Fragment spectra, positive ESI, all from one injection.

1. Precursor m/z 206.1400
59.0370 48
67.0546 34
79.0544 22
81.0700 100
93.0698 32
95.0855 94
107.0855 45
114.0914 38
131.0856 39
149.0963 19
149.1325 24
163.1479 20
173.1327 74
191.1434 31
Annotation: Composition C10H16N5+; not identified further. Another ion of the same compound would help confirm this. Observed at 6.9 min.
Fragment ions: m/z 95.0855 C7H11+; m/z 93.0698 C7H9+; m/z 81.0700 C6H9+; m/z 79.0544 C6H7+; m/z 67.0546 C5H7+

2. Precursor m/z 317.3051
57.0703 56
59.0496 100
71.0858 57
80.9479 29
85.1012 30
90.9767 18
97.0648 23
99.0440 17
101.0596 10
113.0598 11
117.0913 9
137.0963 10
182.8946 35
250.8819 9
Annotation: Likely formula C19H40O3 ([M+H]+, ion C19H41O3+). Observed at 7.1 min.
Fragment ions: m/z 117.0913 C6H13O2+; m/z 101.0596 C5H9O2+; m/z 97.0648 C6H9O+; m/z 85.1012 C6H13+; m/z 71.0858 C5H11+; m/z 59.0496 C3H7O+; m/z 57.0703 C4H9+

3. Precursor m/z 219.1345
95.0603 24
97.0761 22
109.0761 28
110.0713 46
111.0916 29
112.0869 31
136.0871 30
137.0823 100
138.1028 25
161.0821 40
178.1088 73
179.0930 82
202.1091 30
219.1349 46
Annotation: Composition C10H15N6+; not identified further. Observed at 7.9 min.
Fragment ions: m/z 219.1349 C10H15N6+ (precursor); m/z 202.1091 C10H12N5+ (loss of NH3); m/z 178.1088 C8H12N5+ (loss of C2H3N); m/z 161.0821 C8H9N4+ (loss of C2H6N2); m/z 138.1028 C7H12N3+ (loss of C3H3N3); m/z 137.0823 C6H9N4+ (loss of C4H6N2); m/z 136.0871 C7H10N3+ (loss of C3H5N3); m/z 112.0869 C5H10N3+; m/z 111.0916 C6H11N2+; m/z 110.0713 C5H8N3+; m/z 109.0761 C6H9N2+; m/z 97.0761 C5H9N2+; m/z 95.0603 C5H7N2+

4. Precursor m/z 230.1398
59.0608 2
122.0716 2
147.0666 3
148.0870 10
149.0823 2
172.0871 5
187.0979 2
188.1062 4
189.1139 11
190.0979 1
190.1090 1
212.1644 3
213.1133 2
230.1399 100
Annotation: Best ion formula, uncertain: C12H16N5+. Observed at 8.2 min.
Fragment ions: m/z 230.1399 C12H16N5+ (precursor); m/z 213.1133 C12H13N4+ (loss of NH3); m/z 189.1139 C10H13N4+ (loss of C2H3N); m/z 188.1062 C10H12N4+•; m/z 187.0979 C10H11N4+ (loss of C2H5N); m/z 172.0871 C10H10N3+ (loss of C2H6N2); m/z 149.0823 C7H9N4+ (loss of C5H7N); m/z 148.0870 C8H10N3+ (loss of C4H6N2); m/z 147.0666 C7H7N4+ (loss of C5H9N); m/z 122.0716 C6H8N3+; m/z 59.0608 C2H7N2+

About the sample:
MS platform: Q Exactive
This injection: run type: blank
Title: Schizophrenia and aging study
